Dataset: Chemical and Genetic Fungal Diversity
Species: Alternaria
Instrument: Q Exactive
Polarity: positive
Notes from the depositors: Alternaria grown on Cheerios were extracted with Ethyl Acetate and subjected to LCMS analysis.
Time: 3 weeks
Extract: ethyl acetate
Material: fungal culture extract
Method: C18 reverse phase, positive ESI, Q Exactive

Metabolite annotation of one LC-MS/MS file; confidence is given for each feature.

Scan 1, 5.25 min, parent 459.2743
67.0544 24 (C5H7+)
85.0648 85 (C5H9O+)
95.0492 27 (C6H7O+)
113.0597 82 (C6H9O2+)
121.1012 11
123.0805 12 (C8H11O+)
133.1012 10 (C10H13+)
159.1168 11 (C12H15+)
189.0912 19 (C12H13O2+)
281.1537 59 (C19H21O2+)
311.2005 33 (C21H27O2+)
365.2106 17 (C24H29O3+)
383.2216 40 (C24H31O4+)
405.2416 23 (C27H33O3+)
423.2513 33
441.2626 100 (C27H37O5+)
442.2652 20
459.2735 70 (precursor)
Call: The ion is C27H39O6+.

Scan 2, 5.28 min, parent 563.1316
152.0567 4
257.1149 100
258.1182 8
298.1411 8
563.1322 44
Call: Unassigned.

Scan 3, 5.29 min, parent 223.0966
93.0699 7 (C7H9+)
107.0856 5 (C8H11+)
111.0441 42 (C6H7O2+)
119.0856 6 (C9H11+)
145.0649 14 (C10H9O+)
147.0805 8 (C10H11O+)
149.0234 17 (C8H5O3+)
153.0910 6 (C9H13O2+)
159.9693 6
163.1484 5
173.0598 7 (C11H9O2+)
177.0909 7 (C11H13O2+)
179.1068 8 (C11H15O2+)
181.0860 100 (C10H13O3+)
182.1538 6
191.0703 10 (C11H11O3+)
205.0860 18 (C12H13O3+)
223.0965 98 (precursor)
Call: The ion is C12H15O4+.

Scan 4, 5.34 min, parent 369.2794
81.0699 15 (C6H9+)
95.0855 24 (C7H11+)
107.0855 17 (C8H11+)
109.1012 18 (C8H13+)
119.0856 13 (C9H11+)
121.1012 18
133.1013 11 (C10H13+)
135.1169 12 (C10H15+)
145.1012 10 (C11H13+)
147.1169 12 (C11H15+)
149.1325 13 (C11H17+)
159.1169 13 (C12H15+)
161.1325 9 (C12H17+)
163.1481 10 (C12H19+)
201.1639 11 (C15H21+)
203.1796 10 (C15H23+)
295.2419 35 (C22H31+)
369.2789 100 (precursor)
Call: The ion is C25H37O2+.

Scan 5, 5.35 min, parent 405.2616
67.0544 39 (C5H7+)
81.0699 82 (C6H9+)
93.0699 39 (C7H9+)
95.0856 86 (C7H11+)
107.0855 49 (C8H11+)
109.1012 64 (C8H13+)
119.0856 36 (C9H11+)
121.1012 49
123.1168 37 (C9H15+)
133.1012 37 (C10H13+)
135.0441 100 (C8H7O2+)
135.1169 38 (C10H15+)
145.1012 29 (C11H13+)
147.1168 34 (C11H15+)
153.0547 30 (C8H9O3+)
159.1168 29 (C12H15+)
161.1325 29 (C12H17+)
387.2505 75 (C22H36NaO4+)
Call: The ion is C22H38NaO5+. This ion alone may not settle the call.

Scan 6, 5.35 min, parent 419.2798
81.0700 91 (C6H9+)
93.0700 63 (C7H9+)
95.0856 82 (C7H11+)
107.0855 71 (C8H11+)
109.1012 56 (C8H13+)
119.0856 55 (C9H11+)
121.1012 97
133.1012 69 (C10H13+)
135.1169 96 (C10H15+)
139.1118 36 (C9H15O+)
147.1169 40 (C11H15+)
159.1168 41 (C12H15+)
161.1325 45 (C12H17+)
187.1119 43 (C13H15O+)
189.1638 100 (C14H21+)
365.2473 38 (C25H33O2+)
383.2584 90 (C25H35O3+)
401.2696 97 (C25H37O4+)
Call: Ion C25H39O5+, likely [M+H]+ of C25H38O5; structure open.

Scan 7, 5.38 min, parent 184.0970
72.0808 3 (C4H10N+)
81.0700 4 (C6H9+)
93.0698 3 (C7H9+)
97.0649 4 (C6H9O+)
100.0758 3 (C5H10NO+)
121.0648 3 (C8H9O+)
121.1013 4
125.0598 26 (C7H9O2+)
139.0755 37 (C8H11O2+)
141.0547 3 (C7H9O3+)
142.0498 6 (C6H8NO3+)
142.0865 4 (C7H12NO2+)
143.0341 3
157.0861 5 (C8H13O3+)
165.0910 3
166.0860 10 (C9H12NO2+)
167.0703 22 (C9H11O3+)
184.0968 100 (precursor)
Call: Ion C9H14NO3+, likely [M+H]+ of C9H13NO3; structure open.
Possible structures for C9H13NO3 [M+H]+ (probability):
  3-Aipta, CC(=O)C1=C(O)C(C(C)C)NC1=O: 0.15
  something else: 0.85

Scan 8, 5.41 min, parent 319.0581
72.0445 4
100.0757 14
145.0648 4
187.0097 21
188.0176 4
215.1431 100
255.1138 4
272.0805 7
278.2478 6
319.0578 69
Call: Not annotated.

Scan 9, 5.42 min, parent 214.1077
55.0546 4 (C4H7+)
57.0702 9 (C4H9+)
83.0855 5 (C6H11+)
85.0648 7 (C5H9O+)
86.0964 5 (C5H12N+)
95.0855 3
145.0648 11
159.0805 4
172.0968 100 (C8H14NO3+)
173.1000 5
214.1074 31 (precursor)
Call: The ion is C10H16NO4+.

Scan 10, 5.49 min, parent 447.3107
67.0544 11 (C5H7+)
85.0648 50 (C5H9O+)
95.0492 12 (C6H7O+)
113.0598 50 (C6H9O2+)
159.1169 14 (C12H15+)
214.1076 11
251.1795 27
269.1901 100 (C19H25O+)
270.1938 13
287.2006 59 (C19H27O2+)
371.2580 20 (C24H35O3+)
393.2786 15 (C27H37O2+)
410.2766 22
411.2885 38 (C27H39O3+)
428.2870 12
429.2997 83 (C27H41O4+)
430.3036 17
447.3130 55 (precursor)
Call: The ion is C27H43O5+.

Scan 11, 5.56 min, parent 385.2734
81.0699 89 (C6H9+)
93.0699 71 (C7H9+)
95.0856 97 (C7H11+)
105.0700 40 (C8H9+)
107.0856 100 (C8H11+)
109.1013 72 (C8H13+)
119.0856 57 (C9H11+)
121.1012 68
133.1012 41 (C10H13+)
135.1169 58 (C10H15+)
147.1169 43 (C11H15+)
149.1326 54 (C11H17+)
159.1169 41 (C12H15+)
185.1324 38 (C14H17+)
215.1793 40 (C16H23+)
231.1380 38 (C15H19O2+)
367.2634 42 (C25H35O2+)
385.2737 74 (precursor)
Call: The ion is C25H37O3+.

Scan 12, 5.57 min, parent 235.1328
105.0699 10 (C8H9+)
119.0856 13 (C9H11+)
131.0856 11 (C10H11+)
142.0778 12 (C11H10+•)
144.0934 10 (C11H12+•)
147.1168 17 (C11H15+)
157.1012 27 (C12H13+)
159.1168 39 (C12H15+)
161.0961 11 (C11H13O+)
175.1118 33 (C12H15O+)
176.1194 14 (C12H16O+•)
185.0961 24 (C13H13O+)
189.1274 29 (C13H17O+)
191.1430 22 (C13H19O+)
193.1224 14 (C12H17O2+)
203.1066 29 (C13H15O2+)
207.1379 12 (C13H19O2+)
235.1327 100 (precursor)
Call: The ion is C14H19O3+.

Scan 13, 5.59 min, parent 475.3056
55.0546 20 (C4H7+)
59.0495 27 (C3H7O+)
81.0700 43 (C6H9+)
83.0856 58 (C6H11+)
107.0856 18 (C8H11+)
109.0649 19 (C7H9O+)
123.1169 44 (C9H15+)
127.0754 50 (C7H11O2+)
159.1169 25 (C12H15+)
177.1275 23 (C12H17O+)
191.1068 32 (C12H15O2+)
215.1431 18 (C15H19O+)
221.1169 28 (C13H17O3+)
313.2163 100 (C21H29O2+)
331.2268 46 (C21H31O3+)
379.2268 36 (C25H31O3+)
397.2372 54 (C25H33O4+)
415.2484 29 (C25H35O5+)
Call: The ion is C28H43O6+.

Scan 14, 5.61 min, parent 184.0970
81.0699 5 (C6H9+)
83.0491 3 (C5H7O+)
97.0649 4 (C6H9O+)
105.0336 8 (C7H5O+)
121.1012 4
125.0598 26 (C7H9O2+)
139.0754 36 (C8H11O2+)
141.0547 4 (C7H9O3+)
142.0498 5 (C6H8NO3+)
142.0775 3
142.0866 4 (C7H12NO2+)
143.0340 3
157.0860 5 (C8H13O3+)
157.1012 4
165.0911 3
166.0861 10 (C9H12NO2+)
167.0703 20 (C9H11O3+)
184.0969 100 (precursor)
Call: The ion is C9H14NO3+.

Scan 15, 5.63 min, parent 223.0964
111.0441 42 (C6H7O2+)
119.0857 6 (C9H11+)
121.1012 5
135.0442 6 (C8H7O2+)
145.0649 13 (C10H9O+)
147.0805 7 (C10H11O+)
149.0234 7 (C8H5O3+)
153.0910 6 (C9H13O2+)
163.0753 6 (C10H11O2+)
163.1119 9
173.0598 8 (C11H9O2+)
177.0910 7 (C11H13O2+)
178.1224 5
179.1067 8 (C11H15O2+)
181.0860 100 (C10H13O3+)
191.0704 12 (C11H11O3+)
205.0859 18 (C12H13O3+)
223.0965 98 (precursor)
Call: The ion is C12H15O4+.

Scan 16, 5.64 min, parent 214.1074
57.0702 10 (C4H9+)
81.0699 4
85.0648 7 (C5H9O+)
86.0964 5 (C5H12N+)
88.0757 3
95.0856 4
143.0857 3
145.1014 4
157.1012 5
159.1168 4
171.1167 4
172.0969 100 (C8H14NO3+)
173.1001 6
173.1322 3
185.1327 3
214.1079 29 (precursor)
Call: The ion is C10H16NO4+.

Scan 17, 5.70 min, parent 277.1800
91.0542 11 (C7H7+)
93.0700 10 (C7H9+)
105.0700 16 (C8H9+)
117.0699 11 (C9H9+)
119.0856 14 (C9H11+)
145.1012 99 (C11H13+)
157.1013 10 (C12H13+)
159.1169 82 (C12H15+)
161.0962 11 (C11H13O+)
161.1325 10 (C12H17+)
187.1119 72 (C13H15O+)
189.1637 11 (C14H21+)
205.1223 24 (C13H17O2+)
213.1639 23 (C16H21+)
231.1744 100 (C16H23O+)
241.1587 11 (C17H21O+)
259.1694 51 (C17H23O2+)
277.1801 88 (precursor)
Call: The ion is C17H25O3+.

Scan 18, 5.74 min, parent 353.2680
67.0544 34 (C5H7+)
81.0699 58 (C6H9+)
93.0700 26 (C7H9+)
95.0856 55 (C7H11+)
107.0856 25 (C8H11+)
109.1013 39 (C8H13+)
121.1012 30
123.1169 24 (C9H15+)
131.0856 15 (C10H11+)
135.1169 30 (C10H15+)
149.1325 24 (C11H17+)
159.1169 18 (C12H15+)
163.1482 17 (C12H19+)
173.1326 19 (C13H17+)
243.2109 30 (C18H27+)
261.2215 100 (C18H29O+)
269.1902 16 (C19H25O+)
353.2706 17 (precursor)
Call: The ion is C21H37O4+. Likely class: Fatty Acyls.

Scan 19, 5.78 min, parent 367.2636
67.0544 5 (C5H7+)
71.0857 9 (C5H11+)
81.0700 8 (C6H9+)
93.0700 6 (C7H9+)
95.0856 10 (C7H11+)
97.1013 5 (C7H13+)
99.0805 7 (C6H11O+)
107.0856 10 (C8H11+)
109.1013 8 (C8H13+)
119.0857 6 (C9H11+)
121.1013 6
135.1170 5 (C10H15+)
157.1014 7 (C12H13+)
159.1170 5 (C12H15+)
231.1381 10 (C15H19O2+)
293.2255 24 (C22H29+)
349.2532 7 (C25H33O+)
367.2632 100 (precursor)
Call: The ion is C25H35O2+.

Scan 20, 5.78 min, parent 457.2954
71.0493 39 (C4H7O+)
71.0857 27 (C5H11+)
81.0700 32 (C6H9+)
83.0856 20 (C6H11+)
93.0700 27 (C7H9+)
95.0855 32 (C7H11+)
99.0805 21 (C6H11O+)
107.0856 32 (C8H11+)
109.1013 41 (C8H13+)
111.0806 28 (C7H11O+)
119.0856 100 (C9H11+)
121.1013 21
123.1168 32 (C9H15+)
135.0806 34 (C9H11O+)
173.0962 29 (C12H13O+)
189.0913 32 (C12H13O2+)
421.2749 25 (C28H37O3+)
439.2863 46
Call: The ion is C28H41O5+.
